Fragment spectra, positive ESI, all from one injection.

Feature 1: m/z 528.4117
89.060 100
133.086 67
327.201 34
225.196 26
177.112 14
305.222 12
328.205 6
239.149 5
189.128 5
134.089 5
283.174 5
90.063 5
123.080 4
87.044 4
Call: C26H58NO9+; most likely C26H54O9 as [M+NH4]+. No structure assigned. Retention 262 s.
Structure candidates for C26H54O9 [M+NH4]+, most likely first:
- CCCCCCCCCCC(O)COCCOCCOCCOCCOCCOCCOCCO, p=0.15
- OCCCCCCCCCCCCOCCOCCOCCOCCOCCOCCOCCO (in silico), p=0.05
- CCCCCCCCCCCC(O)OCCOCCOCCOCCOCCOCCOCCO (in silico), p=0.03
- not listed, p=0.77
Peaks:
- 89.060 C4H9O2+
- 123.080 C8H11O+
- 133.086 C6H13O3+
- 177.112 C8H17O4+
- 189.128 C13H17O+
- 239.149 C10H23O6+
- 283.174 C12H27O7+
- 327.201 C14H31O8+

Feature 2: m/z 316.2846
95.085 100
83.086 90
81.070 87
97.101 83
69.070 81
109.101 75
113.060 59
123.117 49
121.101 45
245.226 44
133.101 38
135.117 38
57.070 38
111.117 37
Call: Composition C18H38NO3+; not identified further. Retention 275 s.
Structure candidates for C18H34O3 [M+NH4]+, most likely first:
- FA 18:1+1O, CCCCCCCCC1OC1CCCCCCCC(=O)O, p=0.24
- not listed, p=0.76
Peaks:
- 57.070 C4H9+
- 69.070 C5H9+
- 81.070 C6H9+
- 83.086 C6H11+
- 95.085 C7H11+
- 97.101 C7H13+
- 109.101 C8H13+
- 111.117 C8H15+
- 113.060 C6H9O2+
- 133.101 C10H13+ (loss of C8H25NO3)
- 135.117 C10H15+ (loss of C8H23NO3)
- 245.226 C18H29+ (loss of H9NO3)

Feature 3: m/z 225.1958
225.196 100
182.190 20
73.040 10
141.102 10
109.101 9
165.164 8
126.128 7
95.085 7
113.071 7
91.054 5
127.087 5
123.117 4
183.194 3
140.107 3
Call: C13H25N2O+; most likely C13H24N2O as [M+H]+. No structure assigned. Retention 254 s.
Peaks:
- 73.040 C2H5N2O+ (loss of C11H20)
- 91.054 C7H7+ (loss of C6H18N2O)
- 95.085 C7H11+ (loss of C6H14N2O)
- 109.101 C8H13+ (loss of C5H12N2O)
- 113.071 C5H9N2O+ (loss of C8H16)
- 126.128 C8H16N+ (loss of C5H9NO)
- 127.087 C6H11N2O+ (loss of C7H14)
- 140.107 C8H14NO+ (loss of C5H11N)
- 141.102 C7H13N2O+ (loss of C6H12)
- 165.164 C12H21+ (loss of CH4N2O)
- 182.190 C12H24N+ (loss of HNCO)
- 225.196 C13H25N2O+ precursor

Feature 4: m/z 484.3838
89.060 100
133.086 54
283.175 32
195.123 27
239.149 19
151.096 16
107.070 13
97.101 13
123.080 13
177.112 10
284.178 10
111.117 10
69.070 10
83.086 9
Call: C24H54NO8+; most likely C24H50O8 as [M+NH4]+. No structure assigned. Retention 270 s.
Structure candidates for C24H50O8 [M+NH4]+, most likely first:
- OCCCCCCCCCCCCOCCOCCOCCOCCOCCOCCO, p=0.26
- CCCCCCCCCCC(O)COCCOCCOCCOCCOCCOCCO, p=0.06
- not listed, p=0.68
Peaks:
- 69.070 C5H9+
- 83.086 C6H11+
- 89.060 C4H9O2+
- 97.101 C7H13+
- 107.070 C4H11O3+
- 111.117 C8H15+
- 123.080 C8H11O+
- 133.086 C6H13O3+
- 151.096 C6H15O4+
- 177.112 C8H17O4+
- 195.123 C8H19O5+
- 239.149 C10H23O6+
- 283.175 C12H27O7+

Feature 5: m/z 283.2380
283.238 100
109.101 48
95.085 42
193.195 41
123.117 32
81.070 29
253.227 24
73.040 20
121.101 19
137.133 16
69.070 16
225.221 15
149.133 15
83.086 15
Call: Composition C16H31N2O2+; not identified further. Retention 244 s.
Peaks:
- 69.070 C5H9+
- 73.040 C2H5N2O+
- 81.070 C6H9+
- 83.086 C6H11+
- 95.085 C7H11+ (loss of C9H20N2O2)
- 109.101 C8H13+ (loss of C8H18N2O2)
- 137.133 C10H17+ (loss of C6H14N2O2)
- 149.133 C11H17+ (loss of C5H14N2O2)
- 193.195 C14H25+ (loss of C2H6N2O2)
- 225.221 C15H29O+ (loss of CH2N2O)
- 253.227 C15H29N2O+ (loss of CH2O)
- 283.238 C16H31N2O2+ precursor

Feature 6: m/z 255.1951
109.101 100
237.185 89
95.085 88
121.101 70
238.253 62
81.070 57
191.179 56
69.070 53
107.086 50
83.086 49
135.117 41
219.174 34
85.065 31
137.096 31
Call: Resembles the [M+H-H2O]+ spectrum of 8-hydroxy-8-(3-octyloxiran-2-yl)octanoic acid (CCCCCCCCC1OC1C(O)CCCCCCC(=O)O, m/z 297.2424); the precursor differs by -C3H6. That gives C15H27O3+. Treat the relationship as a lead only. Retention 256 s.
Peaks:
- 69.070 C5H9+ (loss of C10H18O3)
- 81.070 C6H9+ (loss of C9H18O3)
- 83.086 C6H11+ (loss of C9H16O3)
- 85.065 C5H9O+ (loss of C10H18O2)
- 95.085 C7H11+ (loss of C8H16O3)
- 107.086 C8H11+ (loss of C7H16O3)
- 109.101 C8H13+ (loss of C7H14O3)
- 135.117 C10H15+ (loss of C5H12O3)
- 137.096 C9H13O+ (loss of C6H14O2)
- 191.179 C14H23+ (loss of CH2O2 + H2O)
- 219.174 C15H23O+ (loss of 2 H2O)
- 237.185 C15H25O2+ (loss of H2O)

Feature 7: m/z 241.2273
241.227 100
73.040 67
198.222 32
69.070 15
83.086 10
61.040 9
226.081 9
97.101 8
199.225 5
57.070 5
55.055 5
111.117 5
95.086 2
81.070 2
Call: Composition C14H29N2O+; not identified further. Retention 260 s.
Peaks:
- 55.055 C4H7+ (loss of C10H22N2O)
- 57.070 C4H9+ (loss of C10H20N2O)
- 69.070 C5H9+ (loss of C9H20N2O)
- 73.040 C2H5N2O+ (loss of C12H24)
- 83.086 C6H11+ (loss of C8H18N2O)
- 97.101 C7H13+ (loss of C7H16N2O)
- 111.117 C8H15+ (loss of C6H14N2O)
- 198.222 C13H28N+ (loss of HNCO)
- 241.227 C14H29N2O+ precursor

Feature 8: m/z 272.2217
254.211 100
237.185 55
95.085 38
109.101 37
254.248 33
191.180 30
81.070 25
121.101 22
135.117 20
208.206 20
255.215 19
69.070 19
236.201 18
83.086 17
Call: Composition C15H30NO3+; not identified further. Retention 260 s.
Peaks:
- 69.070 C5H9+
- 81.070 C6H9+ (loss of C9H21NO3)
- 83.086 C6H11+ (loss of C9H19NO3)
- 95.085 C7H11+ (loss of C8H19NO3)
- 109.101 C8H13+ (loss of C7H17NO3)
- 135.117 C10H15+ (loss of C5H15NO3)
- 191.180 C14H23+ (loss of CH7NO3)
- 208.206 C14H26N+ (loss of CH2O2 + H2O)
- 236.201 C15H26NO+ (loss of 2 H2O)
- 237.185 C15H25O2+ (loss of H2O + NH3)
- 254.211 C15H28NO2+ (loss of H2O)

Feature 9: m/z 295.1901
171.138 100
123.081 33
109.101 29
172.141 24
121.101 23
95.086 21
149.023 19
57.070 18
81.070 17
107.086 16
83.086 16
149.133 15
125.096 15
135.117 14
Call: Best ion formula, uncertain: C17H27O4+. Retention 261 s.
Peaks:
- 57.070 C4H9+
- 81.070 C6H9+
- 83.086 C6H11+
- 95.086 C7H11+
- 107.086 C8H11+ (loss of C9H16O4)
- 109.101 C8H13+ (loss of C9H14O4)
- 123.081 C8H11O+ (loss of C9H16O3)
- 125.096 C8H13O+ (loss of C9H14O3)
- 135.117 C10H15+ (loss of C7H12O4)
- 149.023 C8H5O3+ (loss of C9H22O)
- 149.133 C11H17+ (loss of C6H10O4)
- 171.138 C10H19O2+ (loss of C7H8O2)

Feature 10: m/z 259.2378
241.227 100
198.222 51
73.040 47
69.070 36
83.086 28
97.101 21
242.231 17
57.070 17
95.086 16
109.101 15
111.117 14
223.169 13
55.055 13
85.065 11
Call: C14H31N2O2+; most likely C14H30N2O2 as [M+H]+. No structure assigned. Retention 276 s.
Peaks:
- 55.055 C4H7+
- 57.070 C4H9+
- 69.070 C5H9+ (loss of C9H22N2O2)
- 73.040 C2H5N2O+ (loss of C12H26O)
- 83.086 C6H11+ (loss of C8H20N2O2)
- 85.065 C5H9O+ (loss of C9H22N2O)
- 95.086 C7H11+ (loss of C7H20N2O2)
- 97.101 C7H13+ (loss of C7H18N2O2)
- 109.101 C8H13+ (loss of C6H18N2O2)
- 111.117 C8H15+ (loss of C6H16N2O2)
- 198.222 C13H28N+ (loss of CH3NO2)
- 241.227 C14H29N2O+ (loss of H2O)

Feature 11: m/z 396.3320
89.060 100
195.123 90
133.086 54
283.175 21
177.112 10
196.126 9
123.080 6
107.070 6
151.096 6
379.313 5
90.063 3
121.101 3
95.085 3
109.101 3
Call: C20H46NO6+; most likely C20H42O6 as [M+NH4]+. No structure assigned. Retention 255 s.
Structure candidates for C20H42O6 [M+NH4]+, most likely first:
- OCCCCCCCCCCCCOCCOCCOCCOCCO, p=0.11
- CCCCCCCCCCCC(O)OCCOCCOCCOCCO (in silico), p=0.03
- not listed, p=0.86
Peaks:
- 89.060 C4H9O2+
- 107.070 C4H11O3+
- 123.080 C8H11O+
- 133.086 C6H13O3+
- 151.096 C6H15O4+
- 177.112 C8H17O4+
- 195.123 C8H19O5+

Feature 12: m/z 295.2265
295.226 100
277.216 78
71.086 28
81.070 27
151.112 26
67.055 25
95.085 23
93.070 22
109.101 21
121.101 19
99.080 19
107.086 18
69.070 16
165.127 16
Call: Composition C18H31O3+; not identified further. Retention 265 s.
Peaks:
- 67.055 C5H7+
- 69.070 C5H9+
- 71.086 C5H11+
- 81.070 C6H9+
- 93.070 C7H9+
- 95.085 C7H11+
- 99.080 C6H11O+ (loss of C12H20O2)
- 107.086 C8H11+ (loss of C10H20O3)
- 109.101 C8H13+ (loss of C10H18O3)
- 151.112 C10H15O+ (loss of C8H16O2)
- 165.127 C11H17O+ (loss of C7H14O2)
- 277.216 C18H29O2+ (loss of H2O)
- 295.226 C18H31O3+ precursor

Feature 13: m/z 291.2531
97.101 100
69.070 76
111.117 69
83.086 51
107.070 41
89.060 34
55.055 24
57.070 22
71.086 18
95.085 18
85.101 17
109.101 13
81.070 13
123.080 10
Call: C16H35O4+; most likely C16H34O4 as [M+H]+. No structure assigned. Retention 272 s.
Peaks:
- 55.055 C4H7+
- 57.070 C4H9+
- 69.070 C5H9+
- 71.086 C5H11+
- 81.070 C6H9+
- 83.086 C6H11+
- 85.101 C6H13+
- 95.085 C7H11+ (loss of C9H24O4)
- 97.101 C7H13+ (loss of C9H22O4)
- 107.070 C4H11O3+ (loss of C12H24O)
- 109.101 C8H13+ (loss of C8H22O4)
- 111.117 C8H15+ (loss of C8H20O4)
- 123.080 C8H11O+ (loss of C8H24O3)

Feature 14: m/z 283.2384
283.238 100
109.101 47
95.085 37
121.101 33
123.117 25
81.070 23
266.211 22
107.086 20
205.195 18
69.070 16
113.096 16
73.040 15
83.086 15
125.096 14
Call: The ion is best explained as C16H31N2O2+. Retention 232 s.
Peaks:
- 69.070 C5H9+
- 73.040 C2H5N2O+
- 81.070 C6H9+
- 83.086 C6H11+
- 95.085 C7H11+ (loss of C9H20N2O2)
- 107.086 C8H11+ (loss of C8H20N2O2)
- 109.101 C8H13+ (loss of C8H18N2O2)
- 113.096 C7H13O+ (loss of C9H18N2O)
- 125.096 C8H13O+ (loss of C8H18N2O)
- 205.195 C15H25+ (loss of CH6N2O2)
- 266.211 C16H28NO2+ (loss of NH3)
- 283.238 C16H31N2O2+ precursor

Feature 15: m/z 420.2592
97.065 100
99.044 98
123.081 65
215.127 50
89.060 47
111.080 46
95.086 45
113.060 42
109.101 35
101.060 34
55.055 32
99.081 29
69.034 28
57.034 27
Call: C20H38NO8+; most likely C20H34O8 as [M+NH4]+. No structure assigned. Retention 263 s.
Peaks:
- 55.055 C4H7+
- 57.034 C3H5O+
- 69.034 C4H5O+
- 89.060 C4H9O2+
- 95.086 C7H11+
- 97.065 C6H9O+
- 99.044 C5H7O2+
- 99.081 C6H11O+
- 101.060 C5H9O2+
- 109.101 C8H13+
- 111.080 C7H11O+
- 113.060 C6H9O2+
- 123.081 C8H11O+
- 215.127 C11H19O4+

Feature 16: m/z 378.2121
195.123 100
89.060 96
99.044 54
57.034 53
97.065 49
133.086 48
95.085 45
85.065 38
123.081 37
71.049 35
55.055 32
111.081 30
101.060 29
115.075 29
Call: Best ion formula, uncertain: C17H32NO8+. Retention 261 s.
Peaks:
- 55.055 C4H7+
- 57.034 C3H5O+
- 71.049 C4H7O+
- 85.065 C5H9O+
- 89.060 C4H9O2+
- 95.085 C7H11+
- 97.065 C6H9O+
- 99.044 C5H7O2+
- 101.060 C5H9O2+
- 111.081 C7H11O+
- 115.075 C6H11O2+
- 123.081 C8H11O+
- 133.086 C6H13O3+
- 195.123 C8H19O5+ (loss of C9H13NO3)

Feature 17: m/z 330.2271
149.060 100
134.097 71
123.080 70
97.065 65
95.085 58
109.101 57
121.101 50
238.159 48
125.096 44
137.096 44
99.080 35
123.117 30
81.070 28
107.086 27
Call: Composition C17H32NO5+; not identified further. Retention 227 s.
Peaks:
- 81.070 C6H9+
- 95.085 C7H11+
- 97.065 C6H9O+
- 99.080 C6H11O+
- 107.086 C8H11+
- 109.101 C8H13+
- 123.080 C8H11O+
- 125.096 C8H13O+
- 137.096 C9H13O+ (loss of C8H19NO4)
- 149.060 C9H9O2+ (loss of C8H23NO3)

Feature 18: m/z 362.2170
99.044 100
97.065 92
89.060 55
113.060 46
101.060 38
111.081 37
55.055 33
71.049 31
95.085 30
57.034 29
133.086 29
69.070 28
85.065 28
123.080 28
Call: Composition C17H32NO7+; not identified further. Retention 266 s.
Peaks:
- 55.055 C4H7+
- 57.034 C3H5O+
- 69.070 C5H9+
- 71.049 C4H7O+
- 85.065 C5H9O+
- 89.060 C4H9O2+
- 95.085 C7H11+
- 97.065 C6H9O+
- 99.044 C5H7O2+
- 101.060 C5H9O2+
- 111.081 C7H11O+
- 113.060 C6H9O2+
- 123.080 C8H11O+
- 133.086 C6H13O3+

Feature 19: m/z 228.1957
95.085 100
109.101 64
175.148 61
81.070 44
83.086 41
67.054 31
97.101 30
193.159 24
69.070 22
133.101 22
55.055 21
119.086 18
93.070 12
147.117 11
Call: Composition C13H26NO2+; not identified further. Likely class: Fatty Acyls. Retention 242 s.
Peaks:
- 55.055 C4H7+ (loss of C9H19NO2)
- 67.054 C5H7+ (loss of C8H19NO2)
- 69.070 C5H9+ (loss of C8H17NO2)
- 81.070 C6H9+ (loss of C7H17NO2)
- 83.086 C6H11+ (loss of C7H15NO2)
- 93.070 C7H9+ (loss of C6H17NO2)
- 95.085 C7H11+ (loss of C6H15NO2)
- 97.101 C7H13+ (loss of C6H13NO2)
- 109.101 C8H13+ (loss of C5H13NO2)
- 119.086 C9H11+ (loss of C4H15NO2)
- 133.101 C10H13+ (loss of C3H13NO2)
- 147.117 C11H15+ (loss of C2H11NO2)
- 175.148 C13H19+ (loss of 2 H2O + NH3)
- 193.159 C13H21O+ (loss of H2O + NH3)

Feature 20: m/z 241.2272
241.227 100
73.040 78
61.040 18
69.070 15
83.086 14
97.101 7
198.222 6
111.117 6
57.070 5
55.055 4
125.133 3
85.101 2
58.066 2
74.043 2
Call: Composition C14H29N2O+; not identified further. Retention 249 s.
Peaks:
- 55.055 C4H7+ (loss of C10H22N2O)
- 57.070 C4H9+ (loss of C10H20N2O)
- 69.070 C5H9+ (loss of C9H20N2O)
- 73.040 C2H5N2O+ (loss of C12H24)
- 83.086 C6H11+ (loss of C8H18N2O)
- 97.101 C7H13+ (loss of C7H16N2O)
- 111.117 C8H15+ (loss of C6H14N2O)
- 198.222 C13H28N+ (loss of HNCO)
- 241.227 C14H29N2O+ precursor

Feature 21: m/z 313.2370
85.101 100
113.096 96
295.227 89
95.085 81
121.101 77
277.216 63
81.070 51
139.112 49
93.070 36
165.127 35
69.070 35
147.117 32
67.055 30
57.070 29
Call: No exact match. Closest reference: FA 18:1;O2 ([M+H-H2O]+ 297.2424), shifted by +15.9949 (+O). Ion formula C18H33O4+. Reads as an extra oxygen (hydroxylated or oxidized form). The link is tentative. Retention 265 s.
Peaks:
- 57.070 C4H9+
- 67.055 C5H7+
- 69.070 C5H9+
- 81.070 C6H9+
- 85.101 C6H13+
- 93.070 C7H9+
- 95.085 C7H11+
- 113.096 C7H13O+
- 139.112 C9H15O+ (loss of C9H18O3)
- 147.117 C11H15+ (loss of C7H18O4)
- 165.127 C11H17O+ (loss of C7H16O3)
- 277.216 C18H29O2+ (loss of 2 H2O)
- 295.227 C18H31O3+ (loss of H2O)

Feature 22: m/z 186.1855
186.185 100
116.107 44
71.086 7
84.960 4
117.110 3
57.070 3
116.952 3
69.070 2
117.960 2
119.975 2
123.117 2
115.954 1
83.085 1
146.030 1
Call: C11H24NO+; most likely C11H23NO as [M+H]+. No structure assigned. Retention 272 s.
Structure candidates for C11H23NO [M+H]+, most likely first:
- 4-methyl-N-(2-methylbutyl)pentanamide, CCC(C)CNC(=O)CCC(C)C, p=0.18
- CCC(C)CNC(=O)C(C)C(C)C (in silico), p=0.13
- N-[(2S)-2-methylbutyl]hexanamide, CCCCCC(=O)NCC(C)CC, p=0.11
- N-pentylhexanamide, CCCCCNC(=O)CCCCC, p=0.05
- 3-methyl-N-(2-methylbutyl)pentanamide, CCC(C)CNC(=O)CC(C)CC, p=0.03
- not listed, p=0.50
Peaks:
- 57.070 C4H9+ (loss of C7H15NO)
- 69.070 C5H9+ (loss of C6H15NO)
- 71.086 C5H11+ (loss of C6H13NO)
- 116.107 C6H14NO+ (loss of C5H10)
- 186.185 C11H24NO+ precursor

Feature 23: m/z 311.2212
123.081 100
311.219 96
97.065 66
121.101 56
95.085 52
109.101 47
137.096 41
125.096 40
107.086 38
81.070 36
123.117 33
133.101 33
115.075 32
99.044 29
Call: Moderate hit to Sterebin A, CC1(C)CCCC2(C)C1C(O)C(O)C(C)(O)C2C=CC(C)=O; C18H30O4 as [M+H]+. The formula is firmer than the structure. Retention 223 s.
Peaks:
- 81.070 C6H9+
- 95.085 C7H11+
- 97.065 C6H9O+
- 99.044 C5H7O2+
- 107.086 C8H11+
- 109.101 C8H13+
- 123.081 C8H11O+ (loss of C10H20O3)
- 125.096 C8H13O+ (loss of C10H18O3)
- 133.101 C10H13+ (loss of C8H18O4)
- 137.096 C9H13O+ (loss of C9H18O3)
- 311.219 C18H31O4+ precursor

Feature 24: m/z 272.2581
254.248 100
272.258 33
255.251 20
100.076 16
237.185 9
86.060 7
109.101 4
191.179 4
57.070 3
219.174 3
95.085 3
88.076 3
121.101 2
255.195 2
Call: C16H34NO2+; most likely C16H33NO2 as [M+H]+. No structure assigned. Retention 257 s.
Structure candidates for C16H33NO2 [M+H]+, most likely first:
- CCCCCCCCCCCCN1CCOC(O)C1 (in silico), p=0.11
- not listed, p=0.89
Peaks:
- 86.060 C4H8NO+ (loss of C12H26O)
- 100.076 C5H10NO+ (loss of C11H24O)
- 109.101 C8H13+ (loss of C8H21NO2)
- 254.248 C16H32NO+ (loss of H2O)
- 272.258 C16H34NO2+ precursor

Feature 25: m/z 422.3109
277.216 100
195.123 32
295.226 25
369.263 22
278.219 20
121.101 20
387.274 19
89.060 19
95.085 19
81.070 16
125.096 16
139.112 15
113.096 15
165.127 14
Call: C21H44NO7+; most likely C21H40O7 as [M+NH4]+. No structure assigned. Likely class: Fatty Acyls. Retention 229 s.
Peaks:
- 81.070 C6H9+
- 89.060 C4H9O2+
- 95.085 C7H11+
- 113.096 C7H13O+
- 125.096 C8H13O+
- 139.112 C9H15O+
- 165.127 C11H17O+
- 195.123 C8H19O5+
- 277.216 C18H29O2+ (loss of C3H15NO5)
- 295.226 C18H31O3+ (loss of C3H13NO4)
- 369.263 C21H37O5+ (loss of 2 H2O + NH3)
- 387.274 C21H39O6+ (loss of H2O + NH3)

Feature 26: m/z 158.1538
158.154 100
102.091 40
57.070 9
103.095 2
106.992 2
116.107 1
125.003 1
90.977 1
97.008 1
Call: C9H20NO+; most likely C9H19NO as [M+H]+. No structure assigned. Retention 228 s.
Peaks:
- 57.070 C4H9+ (loss of C5H11NO)
- 102.091 C5H12NO+ (loss of C4H8)
- 158.154 C9H20NO+ precursor

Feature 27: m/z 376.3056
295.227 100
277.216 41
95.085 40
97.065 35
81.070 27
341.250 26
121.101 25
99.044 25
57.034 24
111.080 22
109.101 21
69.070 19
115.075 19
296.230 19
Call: C20H42NO5+; most likely C20H38O5 as [M+NH4]+. No structure assigned. Retention 264 s.
Peaks:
- 57.034 C3H5O+
- 69.070 C5H9+
- 81.070 C6H9+
- 95.085 C7H11+
- 97.065 C6H9O+
- 99.044 C5H7O2+
- 109.101 C8H13+
- 111.080 C7H11O+
- 115.075 C6H11O2+
- 277.216 C18H29O2+ (loss of C2H13NO3)
- 295.227 C18H31O3+ (loss of C2H11NO2)

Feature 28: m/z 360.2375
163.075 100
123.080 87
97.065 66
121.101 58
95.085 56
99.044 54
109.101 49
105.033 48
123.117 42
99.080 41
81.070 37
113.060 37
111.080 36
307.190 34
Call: Composition C18H34NO6+; not identified further. Retention 229 s.
Peaks:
- 81.070 C6H9+
- 95.085 C7H11+
- 97.065 C6H9O+
- 99.044 C5H7O2+
- 99.080 C6H11O+
- 105.033 C7H5O+
- 109.101 C8H13+
- 111.080 C7H11O+
- 113.060 C6H9O2+
- 123.080 C8H11O+
- 163.075 C10H11O2+ (loss of C8H23NO4)
- 307.190 C18H27O4+ (loss of 2 H2O + NH3)

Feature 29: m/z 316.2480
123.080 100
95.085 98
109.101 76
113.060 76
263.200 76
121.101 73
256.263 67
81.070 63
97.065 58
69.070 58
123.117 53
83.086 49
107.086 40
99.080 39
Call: Best ion formula, uncertain: C17H34NO4+. Retention 250 s.
Peaks:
- 69.070 C5H9+
- 81.070 C6H9+
- 83.086 C6H11+
- 95.085 C7H11+
- 97.065 C6H9O+
- 99.080 C6H11O+
- 107.086 C8H11+
- 109.101 C8H13+
- 113.060 C6H9O2+
- 123.080 C8H11O+ (loss of C9H23NO3)
- 263.200 C17H27O2+ (loss of 2 H2O + NH3)

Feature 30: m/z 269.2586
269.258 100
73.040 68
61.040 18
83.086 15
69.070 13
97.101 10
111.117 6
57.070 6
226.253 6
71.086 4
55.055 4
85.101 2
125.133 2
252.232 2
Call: C16H33N2O+; most likely C16H32N2O as [M+H]+. No structure assigned. Retention 276 s.
Peaks:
- 55.055 C4H7+
- 57.070 C4H9+
- 69.070 C5H9+
- 71.086 C5H11+ (loss of C11H22N2O)
- 73.040 C2H5N2O+ (loss of C14H28)
- 83.086 C6H11+ (loss of C10H22N2O)
- 97.101 C7H13+ (loss of C9H20N2O)
- 111.117 C8H15+ (loss of C8H18N2O)
- 226.253 C15H32N+ (loss of HNCO)
- 269.258 C16H33N2O+ precursor

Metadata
MS platform: Q Exactive
This injection: run type: blank
Study: Mice GI lumen contents
Keywords: Metabolomics, Mice, Mice GI contents
